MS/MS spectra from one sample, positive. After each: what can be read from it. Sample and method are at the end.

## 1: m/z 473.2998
(84.0472 | 10)  (84.0819 | 20) [C5H10N+]  (86.0978 | 34) [C5H12N+]  (87.1033 | 8)  (102.0559 | 27) [C4H8NO2+]  (116.0720 | 12) [C5H10NO2+]  (120.0827 | 16) [C8H10N+]  (129.0659 | 8) [C5H9N2O2+]  (129.1024 | 18) [C6H13N2O+]  (169.1334 | 8) [C9H17N2O+]
(173.0902 | 7) [C7H13N2O3+]  (173.1305 | 6) [C8H17N2O2+]  (183.1522 | 7)  (185.0948 | 11)  (185.1671 | 7) [C10H21N2O+]  (197.1296 | 18) [C10H17N2O2+]  (201.1248 | 11) [C9H17N2O3+]  (213.1253 | 36)  (215.1407 | 100)  (216.1442 | 16)
(225.1250 | 7)  (229.1179 | 7) [C10H17N2O4+]  (229.1544 | 14) [C11H21N2O3+]  (231.1721 | 23)  (243.1351 | 86) [C11H19N2O4+]  (244.1362 | 15)  (297.1150 | 6)  (356.2148 | 7) [C17H30N3O5+ (C5H11NO2 lost)]
Result: Ion C22H41N4O7+, likely [M+H]+ of C22H40N4O7; structure open. RT 208 s.

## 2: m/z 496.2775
(86.0960 | 9) [C5H12N+]  (116.0716 | 8) [C5H10NO2+]  (118.0864 | 5) [C5H12NO2+]  (127.0846 | 14)  (129.1030 | 11) [C6H13N2O+]  (143.1178 | 6) [C7H15N2O+]  (155.0816 | 8) [C7H11N2O2+]  (169.0613 | 6) [C7H9N2O3+]  (172.0966 | 7) [C8H14NO3+]  (181.0959 | 6)
(183.0759 | 21) [C8H11N2O3+]  (183.1496 | 100) [C10H19N2O+]  (184.1507 | 9)  (211.1455 | 10) [C11H19N2O2+]  (213.1225 | 17) [C10H17N2O3+]  (215.1375 | 18)  (217.0831 | 6) [C8H13N2O5+]  (229.1539 | 15) [C11H21N2O3+]  (238.1181 | 12) [C11H16N3O3+]  (245.1309 | 7)
(266.1134 | 88) [C12H16N3O4+]  (267.1168 | 19)  (283.1426 | 5) [C12H19N4O4+]  (328.2212 | 6)  (351.2027 | 79) [C17H27N4O4+ (C6H11NO3 lost)]  (352.2051 | 18)  (353.2050 | 6)  (379.1989 | 12) [C18H27N4O5+ (C5H11NO2 lost)]
Result: Ion C23H38N5O7+, likely [M+H]+ of C23H37N5O7; structure open. RT 205 s.
Candidates for C23H37N5O7 [M+H]+, with the chance of each: CCC(C)C(NC(=O)C1CCCN1C(=O)CNC(=O)C1CCC(=O)N1)C(=O)NC(C(=O)O)C(C)C (in silico), p=0.15; CC(C)CC(NC(=O)C1CCCN1C(=O)CNC(=O)C1CCC(=O)N1)C(=O)NC(C(=O)O)C(C)C (in silico), p=0.04; something else, p=0.81

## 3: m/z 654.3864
(116.0720 | 5) [C5H10NO2+]  (126.0564 | 6) [C6H8NO2+]  (129.1047 | 5)  (167.1211 | 6)  (169.1370 | 5)  (183.1515 | 13)  (195.1134 | 5) [C10H15N2O2+]  (200.1411 | 15)  (211.1460 | 20)  (213.1248 | 6) [C10H17N2O3+]
(215.1397 | 7) [C10H19N2O3+]  (216.0990 | 9)  (228.1360 | 6)  (229.1571 | 17)  (244.1317 | 8)  (308.1978 | 15)  (312.1952 | 5)  (314.1720 | 11)  (326.2084 | 23)  (327.2123 | 6)
(330.2054 | 18)  (331.2069 | 6)  (427.2567 | 100)  (428.2602 | 26)  (443.2511 | 5)  (556.2772 | 24) [C23H38N7O9+ (C7H14 lost)]  (595.3294 | 14) [C29H47N4O9+ (CH5N3 lost)]  (639.3153 | 5)
Result: Ion C30H52N7O9+, likely [M+H]+ of C30H51N7O9; structure open. Likely class: Polypeptides. RT 209 s.
Candidates for C30H51N7O9 [M+H]+, with the chance of each: CCC(C)C(NC(=O)C(N)CC(N)=O)C(=O)N1CCCC1C(=O)N1CCCC1C(=O)NC(CC(C)C)C(=O)NC(C(=O)O)C(C)O, p=0.18; CC(C)CC(NC(=O)C1CCCN1C(=O)C1CCCN1C(=O)C(CC(C)C)NC(=O)C(N)CC(N)=O)C(=O)NC(C(=O)O)C(C)O, p=0.07; CC(C)CC(N)C(=O)NC(CC(N)=O)C(=O)N1CCCC1C(=O)N1CCCC1C(=O)NC(CC(C)C)C(=O)NC(C(=O)O)C(C)O (in silico), p=0.03; something else, p=0.72

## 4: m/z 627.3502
(116.0704 | 5) [C5H10NO2+]  (120.0789 | 5)  (127.0873 | 7) [C6H11N2O+]  (155.0817 | 27) [C7H11N2O2+]  (169.1340 | 9) [C9H17N2O+]  (173.1295 | 5) [C8H17N2O2+]  (183.1484 | 7) [C10H19N2O+]  (197.1289 | 8) [C10H17N2O2+]  (201.1244 | 6) [C9H17N2O3+]  (215.1364 | 4)
(217.1333 | 19) [C13H17N2O+]  (229.1552 | 100) [C11H21N2O3+]  (230.1574 | 13)  (245.1289 | 22) [C14H17N2O2+]  (252.1328 | 8)  (270.1448 | 6) [C12H20N3O4+]  (286.1768 | 39) [C13H24N3O4+]  (287.1797 | 7)  (312.1914 | 6)  (326.2068 | 6)
(337.2225 | 6)  (342.1804 | 5)  (383.2288 | 99)  (384.2310 | 20)  (385.2317 | 4)  (399.2029 | 6)  (530.2985 | 6) [C27H40N5O6+ (C5H7NO lost)]  (627.3478 | 20) [C32H47N6O7+ (precursor)]
Result: Ion C32H47N6O7+, likely [M+H]+ of C32H46N6O7; structure open. RT 218 s.
Candidates for C32H46N6O7 [M+H]+, with the chance of each: Isoleucine, L-prolyl-phenylalanyl-prolylglycyl-prolyl-, CCC(C)C(NC(=O)C1CCCN1C(=O)CNC(=O)C1CCCN1C(=O)C(Cc1ccccc1)NC(=O)C1CCCN1)C(=O)O, p=0.20; CC(C)CC(NC(=O)C1CCCN1C(=O)CNC(=O)C1CCCN1C(=O)C(N)Cc1ccccc1)C(=O)N1CCCC1C(=O)O (in silico), p=0.04; something else, p=0.76

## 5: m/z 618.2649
(116.0708 | 7) [C5H10NO2+]  (120.0821 | 6) [C8H10N+]  (167.0832 | 16)  (183.1499 | 3)  (195.0783 | 9)  (211.1449 | 4)  (213.1239 | 5) [C10H17N2O3+]  (217.1354 | 100)  (218.1379 | 13)  (229.1562 | 7)
(245.1303 | 19)  (246.1344 | 4)  (259.0756 | 28)  (260.0785 | 4)  (263.1393 | 7) [C14H19N2O3+]  (264.1391 | 3)  (328.1325 | 5)  (356.1283 | 8)  (360.1933 | 12)  (411.2059 | 3)
(415.9747 | 3)  (417.2147 | 4)  (475.2025 | 10)  (476.2056 | 5)  (477.9962 | 6)  (503.1976 | 4)  (540.0103 | 11)  (558.0214 | 3)
Result: Ion C29H40N5O8S+, likely [M+H]+ of C29H39N5O8S; structure open. RT 208 s.
Candidates for C29H39N5O8S [M+H]+, with the chance of each: CS(=O)CCC(NC(=O)C1CCC(=O)N1)C(=O)N1CCCC1C(=O)NC(Cc1ccccc1)C(=O)N1CCCC1C(=O)O (in silico), p=0.14; something else, p=0.86

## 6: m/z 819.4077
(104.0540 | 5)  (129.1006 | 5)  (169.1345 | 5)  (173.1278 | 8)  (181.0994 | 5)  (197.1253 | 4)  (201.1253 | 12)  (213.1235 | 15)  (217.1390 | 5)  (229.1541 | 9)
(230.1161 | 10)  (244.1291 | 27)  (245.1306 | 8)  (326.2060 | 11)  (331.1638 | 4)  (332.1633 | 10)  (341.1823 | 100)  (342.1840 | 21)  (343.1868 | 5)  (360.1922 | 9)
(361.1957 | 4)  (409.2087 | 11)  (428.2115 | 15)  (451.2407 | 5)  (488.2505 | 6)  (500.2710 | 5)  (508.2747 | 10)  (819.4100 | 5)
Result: Unassigned. RT 220 s.

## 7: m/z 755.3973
(86.0974 | 6) [C5H12N+]  (115.0883 | 6) [C5H11N2O+]  (167.0827 | 7) [C8H11N2O2+]  (183.1490 | 7) [C10H19N2O+]  (184.1089 | 11) [C8H14N3O2+]  (195.0768 | 7) [C9H11N2O3+]  (203.0687 | 6)  (212.1037 | 60) [C9H14N3O3+]  (226.1195 | 29) [C10H16N3O3+]  (229.1552 | 100) [C11H21N2O3+]
(230.1152 | 7)  (230.1577 | 14)  (243.1350 | 16)  (244.1316 | 8)  (301.1518 | 14)  (309.1525 | 7)  (316.1511 | 8)  (326.2074 | 6)  (343.1972 | 7)  (355.1640 | 13)
(356.2184 | 8)  (440.2511 | 55)  (441.2522 | 13)  (472.2422 | 22)  (473.2488 | 6)  (527.2464 | 8)  (636.3031 | 6)  (755.3936 | 8) [C33H55N8O12+ (precursor)]
Result: Ion C33H55N8O12+, likely [M+H]+ of C33H54N8O12; structure open. RT 206 s.

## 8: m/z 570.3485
(86.0973 | 11) [C5H12N+]  (110.0721 | 9) [C5H8N3+]  (116.0693 | 8)  (129.1032 | 9) [C6H13N2O+]  (147.0745 | 5)  (155.0799 | 5)  (183.1491 | 6) [C10H19N2O+]  (185.1644 | 10) [C10H21N2O+]  (197.1283 | 9) [C10H17N2O2+]  (199.1078 | 8) [C9H15N2O3+]
(212.1037 | 6) [C9H14N3O3+]  (213.0869 | 12) [C9H13N2O4+]  (213.1244 | 6) [C10H17N2O3+]  (215.1395 | 42) [C10H19N2O3+]  (216.1407 | 5)  (226.1166 | 12)  (229.1526 | 25) [C11H21N2O3+]  (230.1134 | 28) [C9H16N3O4+]  (231.1052 | 8)  (243.1344 | 100) [C11H19N2O4+]
(244.1361 | 12)  (257.1284 | 7) [C15H17N2O2+]  (284.1251 | 5)  (326.2056 | 9)  (342.2032 | 6) [C16H28N3O5+]  (356.2171 | 25)  (357.2211 | 6)  (358.1981 | 6) [C16H28N3O6+]
Result: Ion C27H48N5O8+, likely [M+H]+ of C27H47N5O8; structure open. RT 217 s.

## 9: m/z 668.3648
(86.0971 | 2)  (129.1024 | 2)  (167.0827 | 9) [C8H11N2O2+]  (183.1489 | 3)  (184.1095 | 10)  (195.0768 | 9) [C9H11N2O3+]  (201.1236 | 10) [C9H17N2O3+]  (212.1044 | 58) [C9H14N3O3+]  (213.1069 | 7)  (215.1387 | 2)
(229.1199 | 4)  (229.1560 | 100) [C11H21N2O3+]  (230.1172 | 2)  (230.1586 | 13)  (243.1354 | 3)  (264.1344 | 3)  (267.1336 | 3)  (292.1317 | 2)  (309.1479 | 5)  (326.1723 | 5)
(326.2076 | 4)  (343.1996 | 7)  (344.1996 | 2)  (377.2204 | 2)  (423.2243 | 3)  (440.2517 | 37)  (441.2542 | 10)  (442.2572 | 2)
Result: Ion C30H50N7O10+, likely [M+H]+ of C30H49N7O10; structure open. RT 206 s.

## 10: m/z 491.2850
(110.0727 | 6)  (116.0709 | 9) [C5H10NO2+]  (120.0803 | 10) [C8H10N+]  (130.0678 | 5)  (136.0759 | 52) [C8H10NO+]  (137.0786 | 8)  (169.1336 | 24) [C9H17N2O+]  (170.1341 | 4)  (183.1486 | 7) [C10H19N2O+]  (197.1294 | 15) [C10H17N2O2+]
(201.1248 | 6) [C9H17N2O3+]  (211.1436 | 5) [C11H19N2O2+]  (213.1233 | 16) [C10H17N2O3+]  (215.1380 | 5) [C10H19N2O3+]  (217.1345 | 4) [C13H17N2O+]  (229.1155 | 4) [C5H17N4O6+]  (229.1544 | 100) [C11H21N2O3+]  (230.1586 | 13)  (231.1547 | 5)  (233.1262 | 8)
(235.1093 | 5)  (235.1452 | 18) [C13H19N2O2+]  (261.1240 | 8) [C14H17N2O3+]  (265.1202 | 9)  (293.1123 | 5) [C14H17N2O5+ (C11H22N2O lost)]  (326.1701 | 9) [C15H24N3O5+ (C10H15NO lost)]  (342.1821 | 6)  (489.2348 | 5)
Result: Ion C25H39N4O6+, likely [M+H]+ of C25H38N4O6; structure open. RT 217 s.
Candidates for C25H38N4O6 [M+H]+, with the chance of each: tyrosyl-l-valyl-l-prolyl-l-leucine, CC(C)CC(NC(=O)C1CCCN1C(=O)C(NC(=O)C(N)Cc1ccc(O)cc1)C(C)C)C(=O)O, p=0.18; CCC(C)C(NC(=O)C1CCCN1C(=O)C(NC(=O)C(N)Cc1ccc(O)cc1)C(C)C)C(=O)O (in silico), p=0.04; CCC(C)C(NC(=O)C1CCCN1C(=O)C(Cc1ccc(O)cc1)NC(=O)C(N)C(C)C)C(=O)O (in silico), p=0.03; something else, p=0.75

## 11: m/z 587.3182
(86.0968 | 10) [C5H12N+]  (116.0703 | 19) [C5H10NO2+]  (120.0810 | 23) [C8H10N+]  (127.0866 | 26) [C6H11N2O+]  (155.0821 | 64) [C7H11N2O2+]  (183.1496 | 77) [C10H19N2O+]  (189.1230 | 10) [C8H17N2O3+]  (199.1083 | 28) [C9H15N2O3+]  (211.1441 | 45) [C11H19N2O2+]  (213.1226 | 27) [C10H17N2O3+]
(215.1406 | 10) [C10H19N2O3+]  (217.1350 | 36) [C13H17N2O+]  (227.1035 | 29)  (228.1380 | 9) [C15H18NO+]  (229.1173 | 14)  (229.1539 | 32) [C11H21N2O3+]  (244.1319 | 11)  (245.1273 | 18)  (247.1273 | 11) [C10H19N2O5+]  (263.1397 | 17) [C14H19N2O3+]
(284.1395 | 27) [C16H18N3O2+]  (286.1770 | 100)  (287.1793 | 16)  (302.1501 | 14) [C16H20N3O3+]  (326.2076 | 13) [C16H28N3O4+]  (344.1800 | 59) [C15H26N3O6+]  (360.1898 | 17)  (399.2017 | 12)
Result: Ion C29H43N6O7+, likely [M+H]+ of C29H42N6O7; structure open. Likely class: Polypeptides. RT 218 s.
Candidates for C29H42N6O7 [M+H]+, with the chance of each: CC(C)CC(NC(=O)C1CCCN1C(=O)C(Cc1ccccc1)NC(=O)C1CCCN1C(=O)CN)C(=O)NCC(=O)O (in silico), p=0.09; CCC(C)C(NC(=O)C1CCCN1C(=O)C(Cc1ccccc1)NC(=O)C1CCCN1C(=O)CN)C(=O)NCC(=O)O (in silico), p=0.03; something else, p=0.88

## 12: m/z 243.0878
(91.0545 | 3) [C7H7+ (C5H4N4O2 lost)]  (103.0556 | 11) [C8H7+ (C4H4N4O2 lost)]  (104.0536 | 3)  (116.0500 | 4)  (118.0651 | 5) [C8H8N+ (C4H3N3O2 lost)]  (123.1440 | 3)  (130.0649 | 15) [C9H8N+ (C3H3N3O2 lost)]  (143.0566 | 4)  (145.0759 | 27) [C9H9N2+ (C3H2N2O2 lost)]  (146.0786 | 3)
(153.0400 | 4)  (154.0747 | 4)  (157.0640 | 11)  (170.0710 | 37) [C10H8N3+ (C2H3NO2 lost)]  (171.0747 | 5)  (172.0872 | 89) [C10H10N3+ (C2HNO2 lost)]  (173.0896 | 15)  (175.0861 | 3) [C10H11N2O+ (C2N2O lost)]  (195.0916 | 8)  (197.0838 | 3) [C11H9N4+ (CH2O2 lost)]
(198.0665 | 100) [C11H8N3O+ (CH3NO lost)]  (199.0697 | 18)  (200.0816 | 20) [C11H10N3O+ (HNCO lost)]  (201.0853 | 4)  (216.0775 | 46) [C11H10N3O2+ (HCN lost)]  (217.0769 | 5)  (226.0628 | 3)  (243.0879 | 58) [C12H11N4O2+ (precursor)]
Result: Putatively lumichrome (C12H10N4O2, [M+H]+): Cc1cc2nc3[nH]c(=O)[nH]c(=O)c3nc2cc1C A positional isomer or stereoisomer could give the same spectrum. RT 221 s.

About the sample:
Source given for the study: environmental samples
Acquired on: maXis
Preparation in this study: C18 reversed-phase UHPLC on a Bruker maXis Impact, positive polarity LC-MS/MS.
Setting: cave
Material: bacterial isolate
Project: Cave Bacteria Metabolic Profiling
Tags: Cave Bacteria
